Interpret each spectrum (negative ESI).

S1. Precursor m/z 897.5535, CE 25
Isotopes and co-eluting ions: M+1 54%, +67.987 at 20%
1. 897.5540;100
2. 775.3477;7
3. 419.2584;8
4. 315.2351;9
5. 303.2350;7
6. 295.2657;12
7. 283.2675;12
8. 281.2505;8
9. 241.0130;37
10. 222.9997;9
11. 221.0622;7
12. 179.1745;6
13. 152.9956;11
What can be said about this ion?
Fragment formulas: 419.2584 C21H40O6P-, 295.2657 C19H35O2-, 241.0130 C6H10O8P-, 221.0622 C15H9O2-, 152.9956 C3H6O5P-. [M-H]- of PI 19:1_20:4, C48H83O13P (rule-based lipid annotation). Chain lengths come from the fragments; sn-positions and double-bond positions are open. tR 544 s.

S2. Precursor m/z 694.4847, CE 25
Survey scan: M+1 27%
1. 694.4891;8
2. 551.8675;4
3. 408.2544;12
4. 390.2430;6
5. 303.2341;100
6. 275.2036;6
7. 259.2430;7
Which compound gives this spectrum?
Ion C39H69NO7P-, likely [M-H]- of C39H70NO7P; structure open. Class: Glycerophospholipids. (p = 0.98). tR 545 s.

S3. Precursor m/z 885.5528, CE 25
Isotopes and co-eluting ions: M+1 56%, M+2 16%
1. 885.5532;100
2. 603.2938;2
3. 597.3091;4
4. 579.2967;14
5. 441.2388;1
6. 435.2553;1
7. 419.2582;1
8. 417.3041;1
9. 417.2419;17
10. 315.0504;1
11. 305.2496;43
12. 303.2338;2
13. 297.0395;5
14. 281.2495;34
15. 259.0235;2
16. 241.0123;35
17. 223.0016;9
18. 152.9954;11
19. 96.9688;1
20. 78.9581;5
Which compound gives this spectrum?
phosphatidylinositol; PI 18:1_20:3; C47H83O13P; [M-H]-. Double-bond positions are not determined. tR 550 s.

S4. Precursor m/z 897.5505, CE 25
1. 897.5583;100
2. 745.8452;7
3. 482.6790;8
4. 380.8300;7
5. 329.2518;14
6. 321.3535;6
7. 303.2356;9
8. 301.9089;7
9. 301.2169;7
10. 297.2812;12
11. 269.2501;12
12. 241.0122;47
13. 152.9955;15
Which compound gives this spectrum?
Lipid: PI 19:0_20:5 (C48H83O13P, [M-H]-). Double-bond positions are not determined. tR 554 s.

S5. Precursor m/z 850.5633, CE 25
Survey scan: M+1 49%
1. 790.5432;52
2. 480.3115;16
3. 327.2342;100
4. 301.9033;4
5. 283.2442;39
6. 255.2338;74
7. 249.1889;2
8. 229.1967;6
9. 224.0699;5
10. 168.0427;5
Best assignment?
PC 16:0_22:6, C46H80NO8P, [M+HCOO]-; phosphatidylcholine by its class-specific fragments. Double-bond positions are not determined. tR 555 s.

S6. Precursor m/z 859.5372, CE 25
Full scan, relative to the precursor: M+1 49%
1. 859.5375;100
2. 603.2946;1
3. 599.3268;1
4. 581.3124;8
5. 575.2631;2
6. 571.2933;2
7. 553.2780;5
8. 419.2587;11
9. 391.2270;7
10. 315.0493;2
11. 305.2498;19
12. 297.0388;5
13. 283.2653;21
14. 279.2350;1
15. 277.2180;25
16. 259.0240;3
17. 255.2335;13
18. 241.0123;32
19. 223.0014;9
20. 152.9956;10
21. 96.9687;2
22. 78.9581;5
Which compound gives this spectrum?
Peaks explained: 283.2653 C18H35O2-, 277.2180 C18H29O2-, 241.0123 C6H10O8P-. Lipid: PI 36:3 (C45H81O13P, [M-H]-). tR 550 s.

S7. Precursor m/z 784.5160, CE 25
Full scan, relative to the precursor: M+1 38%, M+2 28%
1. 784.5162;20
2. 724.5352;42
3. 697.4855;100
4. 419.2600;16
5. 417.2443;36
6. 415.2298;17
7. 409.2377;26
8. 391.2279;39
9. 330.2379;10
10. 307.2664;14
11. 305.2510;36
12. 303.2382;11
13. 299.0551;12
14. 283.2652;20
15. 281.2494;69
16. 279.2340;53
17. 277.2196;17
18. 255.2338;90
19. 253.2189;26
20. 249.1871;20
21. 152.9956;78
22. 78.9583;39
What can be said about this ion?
phosphatidylserine; PS 36:3; C42H76NO10P; [M-H]-. tR 544 s.

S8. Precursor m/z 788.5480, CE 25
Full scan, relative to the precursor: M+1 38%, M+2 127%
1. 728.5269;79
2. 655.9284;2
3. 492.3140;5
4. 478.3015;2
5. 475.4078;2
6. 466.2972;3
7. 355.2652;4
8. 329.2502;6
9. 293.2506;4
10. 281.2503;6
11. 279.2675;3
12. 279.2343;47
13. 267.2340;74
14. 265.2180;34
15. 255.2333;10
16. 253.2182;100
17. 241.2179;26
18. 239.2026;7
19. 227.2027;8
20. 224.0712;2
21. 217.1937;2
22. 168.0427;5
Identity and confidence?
[M+HCOO]- of PC 33:2, C41H78NO8P (rule-based lipid annotation). tR 547 s.

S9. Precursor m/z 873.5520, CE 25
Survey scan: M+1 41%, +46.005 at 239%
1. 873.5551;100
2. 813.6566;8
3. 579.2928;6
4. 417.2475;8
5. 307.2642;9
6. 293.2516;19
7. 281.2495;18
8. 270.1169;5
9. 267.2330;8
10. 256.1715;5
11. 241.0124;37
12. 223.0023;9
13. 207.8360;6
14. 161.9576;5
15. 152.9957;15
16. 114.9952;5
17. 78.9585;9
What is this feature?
Lipid: PI 17:1_20:2 (C46H83O13P, [M-H]-). tR 545 s.

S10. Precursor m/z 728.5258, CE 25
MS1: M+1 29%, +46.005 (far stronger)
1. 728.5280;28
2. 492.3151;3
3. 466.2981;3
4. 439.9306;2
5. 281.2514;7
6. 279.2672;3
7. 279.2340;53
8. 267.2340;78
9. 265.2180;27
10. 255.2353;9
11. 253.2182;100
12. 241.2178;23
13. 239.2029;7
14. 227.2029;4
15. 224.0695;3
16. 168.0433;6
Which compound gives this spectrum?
Ion C40H75NO8P-, likely [M-H]- of C40H76NO8P; structure open. (p = 0.99). tR 546 s.

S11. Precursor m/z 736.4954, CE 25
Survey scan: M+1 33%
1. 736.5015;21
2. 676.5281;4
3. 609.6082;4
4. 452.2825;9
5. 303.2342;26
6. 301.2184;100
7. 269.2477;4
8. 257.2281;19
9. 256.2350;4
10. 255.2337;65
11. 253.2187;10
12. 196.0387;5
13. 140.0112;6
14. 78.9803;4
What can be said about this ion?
Fragments are those of a phosphatidylethanolamine. Mass fits PE 16:0_20:5, C41H72NO8P, as [M-H]-. tR 549 s.

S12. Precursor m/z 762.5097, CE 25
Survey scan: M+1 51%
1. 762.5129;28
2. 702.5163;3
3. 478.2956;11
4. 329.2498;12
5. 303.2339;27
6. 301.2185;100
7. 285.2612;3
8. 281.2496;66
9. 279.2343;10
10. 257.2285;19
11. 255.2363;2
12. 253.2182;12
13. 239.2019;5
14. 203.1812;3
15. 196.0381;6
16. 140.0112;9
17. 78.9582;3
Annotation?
Fragments are those of a phosphatidylethanolamine. Mass fits PE 18:1_20:5, C43H74NO8P, as [M-H]-. tR 550 s.

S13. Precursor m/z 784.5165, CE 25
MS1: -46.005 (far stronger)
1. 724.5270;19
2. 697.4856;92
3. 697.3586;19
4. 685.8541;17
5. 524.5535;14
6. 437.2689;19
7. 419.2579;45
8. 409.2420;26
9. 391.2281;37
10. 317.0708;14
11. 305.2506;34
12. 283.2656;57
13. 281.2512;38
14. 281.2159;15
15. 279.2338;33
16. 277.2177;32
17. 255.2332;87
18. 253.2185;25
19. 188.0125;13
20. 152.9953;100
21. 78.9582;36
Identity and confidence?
Peaks explained: 419.2579 C21H40O6P-, 391.2281 C26H31O3-, 283.2656 C18H35O2-, 255.2332 C16H31O2-. phosphatidylserine; PS 36:3; C42H76NO10P; [M-H]-. tR 554 s.

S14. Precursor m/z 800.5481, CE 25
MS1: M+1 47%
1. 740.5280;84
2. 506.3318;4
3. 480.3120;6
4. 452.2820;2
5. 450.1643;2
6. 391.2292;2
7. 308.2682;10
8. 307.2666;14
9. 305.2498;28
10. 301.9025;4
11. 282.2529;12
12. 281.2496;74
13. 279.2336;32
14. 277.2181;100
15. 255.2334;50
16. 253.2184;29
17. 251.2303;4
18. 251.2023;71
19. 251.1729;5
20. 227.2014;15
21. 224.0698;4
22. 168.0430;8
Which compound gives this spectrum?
PC 34:3, C42H78NO8P, [M+HCOO]-; phosphatidylcholine by its class-specific fragments. tR 545 s.

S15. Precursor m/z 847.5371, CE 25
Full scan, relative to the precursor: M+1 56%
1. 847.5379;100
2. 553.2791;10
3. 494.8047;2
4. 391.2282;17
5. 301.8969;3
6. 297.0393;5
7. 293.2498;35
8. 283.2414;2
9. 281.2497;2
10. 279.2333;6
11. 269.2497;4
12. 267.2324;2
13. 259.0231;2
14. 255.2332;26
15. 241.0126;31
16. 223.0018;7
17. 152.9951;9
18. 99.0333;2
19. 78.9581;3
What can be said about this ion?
Head-group and chain ions give phosphatidylinositol: PI 16:0_19:2, C44H81O13P, [M-H]-. tR 548 s.

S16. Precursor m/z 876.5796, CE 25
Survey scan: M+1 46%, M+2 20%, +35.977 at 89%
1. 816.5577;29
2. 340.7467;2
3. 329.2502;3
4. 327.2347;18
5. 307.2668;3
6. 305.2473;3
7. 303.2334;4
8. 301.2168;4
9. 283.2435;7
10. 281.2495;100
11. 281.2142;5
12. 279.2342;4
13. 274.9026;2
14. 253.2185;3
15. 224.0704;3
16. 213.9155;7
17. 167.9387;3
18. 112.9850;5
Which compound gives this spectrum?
Fragments are those of a phosphatidylcholine. Mass fits PC 18:1_22:6, C48H82NO8P, as [M+HCOO]-. Double-bond positions are not determined. tR 544 s.

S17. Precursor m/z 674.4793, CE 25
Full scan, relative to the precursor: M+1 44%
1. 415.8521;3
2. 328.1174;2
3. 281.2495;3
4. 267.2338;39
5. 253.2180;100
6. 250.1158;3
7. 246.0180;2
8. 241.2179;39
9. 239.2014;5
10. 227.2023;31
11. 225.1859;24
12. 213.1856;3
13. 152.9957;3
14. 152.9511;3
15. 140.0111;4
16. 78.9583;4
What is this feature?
phosphatidylethanolamine; PE 31:1; C36H70NO8P; [M-H]-. tR 545 s.

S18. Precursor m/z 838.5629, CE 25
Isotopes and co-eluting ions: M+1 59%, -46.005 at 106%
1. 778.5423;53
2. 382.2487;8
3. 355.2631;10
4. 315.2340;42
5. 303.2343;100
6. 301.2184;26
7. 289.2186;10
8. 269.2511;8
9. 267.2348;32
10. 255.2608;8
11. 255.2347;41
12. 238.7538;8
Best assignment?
phosphatidylcholine; PC 37:5; C45H80NO8P; [M+HCOO]-. tR 545 s.

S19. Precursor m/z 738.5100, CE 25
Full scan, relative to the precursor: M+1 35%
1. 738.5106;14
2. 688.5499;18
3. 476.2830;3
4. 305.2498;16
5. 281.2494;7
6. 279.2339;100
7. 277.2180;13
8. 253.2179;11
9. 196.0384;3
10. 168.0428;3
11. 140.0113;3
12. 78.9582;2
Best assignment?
Head-group and chain ions give phosphatidylethanolamine: PE 18:2_18:2, C41H74NO8P, [M-H]-. Double-bond positions are not determined. tR 549 s.

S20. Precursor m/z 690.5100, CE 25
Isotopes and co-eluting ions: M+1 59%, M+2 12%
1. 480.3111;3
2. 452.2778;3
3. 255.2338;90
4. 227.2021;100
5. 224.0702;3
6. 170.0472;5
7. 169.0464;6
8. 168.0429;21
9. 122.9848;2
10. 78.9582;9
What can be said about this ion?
Fragment formulas: 255.2338 C16H31O2-, 227.2021 C14H27O2-, 168.0429 C4H11NO4P-. Ion C37H73NO8P-, likely [M-H]- of C37H74NO8P; structure open. Class: Glycerophospholipids. (p = 0.96). tR 549 s.

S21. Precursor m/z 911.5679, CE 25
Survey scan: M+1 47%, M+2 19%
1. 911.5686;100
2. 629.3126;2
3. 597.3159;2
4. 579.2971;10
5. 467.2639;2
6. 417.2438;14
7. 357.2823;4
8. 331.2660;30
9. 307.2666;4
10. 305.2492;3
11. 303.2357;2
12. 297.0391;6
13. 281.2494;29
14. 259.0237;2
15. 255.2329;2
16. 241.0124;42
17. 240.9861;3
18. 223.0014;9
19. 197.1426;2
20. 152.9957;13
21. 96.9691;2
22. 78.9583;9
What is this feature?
[M-H]- of PI 18:1_22:4, C49H85O13P (rule-based lipid annotation). tR 554 s.

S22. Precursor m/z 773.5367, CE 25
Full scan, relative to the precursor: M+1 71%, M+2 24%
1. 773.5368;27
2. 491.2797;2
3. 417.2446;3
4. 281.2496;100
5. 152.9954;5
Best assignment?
phosphatidylglycerol (or its isomer BMP); PG 18:1_18:1; C42H79O10P; [M-H]-. tR 546 s.

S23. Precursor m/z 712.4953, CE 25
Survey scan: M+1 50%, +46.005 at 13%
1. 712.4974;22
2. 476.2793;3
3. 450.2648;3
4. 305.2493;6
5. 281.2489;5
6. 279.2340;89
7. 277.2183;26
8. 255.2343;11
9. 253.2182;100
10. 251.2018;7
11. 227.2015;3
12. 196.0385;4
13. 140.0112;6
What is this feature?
Peaks explained: 279.2340 C18H31O2-, 277.2183 C18H29O2-, 255.2343 C16H31O2-, 253.2182 C16H29O2-. [M-H]- of PE 16:1_18:2, C39H72NO8P (rule-based lipid annotation). tR 545 s.

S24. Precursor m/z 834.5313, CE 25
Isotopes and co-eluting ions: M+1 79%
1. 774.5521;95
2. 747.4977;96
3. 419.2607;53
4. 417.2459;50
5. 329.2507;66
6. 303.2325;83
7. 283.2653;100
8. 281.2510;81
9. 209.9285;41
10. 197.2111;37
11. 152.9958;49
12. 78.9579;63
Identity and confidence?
Fragments: 747.4977 C43H72O8P-, 283.2653 C18H35O2-. Lipid: PS 18:1_22:5 (C46H78NO10P, [M-H]-). tR 547 s.

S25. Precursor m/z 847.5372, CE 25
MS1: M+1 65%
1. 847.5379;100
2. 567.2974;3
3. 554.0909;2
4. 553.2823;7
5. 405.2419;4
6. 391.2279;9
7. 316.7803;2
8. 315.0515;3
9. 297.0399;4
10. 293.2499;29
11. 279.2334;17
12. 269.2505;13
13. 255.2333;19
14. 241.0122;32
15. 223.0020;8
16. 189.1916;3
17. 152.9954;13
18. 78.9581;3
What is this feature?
Main product ions: 293.2499 C19H33O2-, 279.2334 C18H31O2-, 255.2333 C16H31O2-, 241.0122 C6H10O8P-. Level 3: PI 35:2 | C44H81O13P | [M-H]-. tR 555 s.

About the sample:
Organism: Homo sapiens
Instrument: ABI Sciex 6600 TripleTOF
Strain: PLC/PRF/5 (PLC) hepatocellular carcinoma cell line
Genotype: circLARP2 knockout
Material: Cultured cells
Sample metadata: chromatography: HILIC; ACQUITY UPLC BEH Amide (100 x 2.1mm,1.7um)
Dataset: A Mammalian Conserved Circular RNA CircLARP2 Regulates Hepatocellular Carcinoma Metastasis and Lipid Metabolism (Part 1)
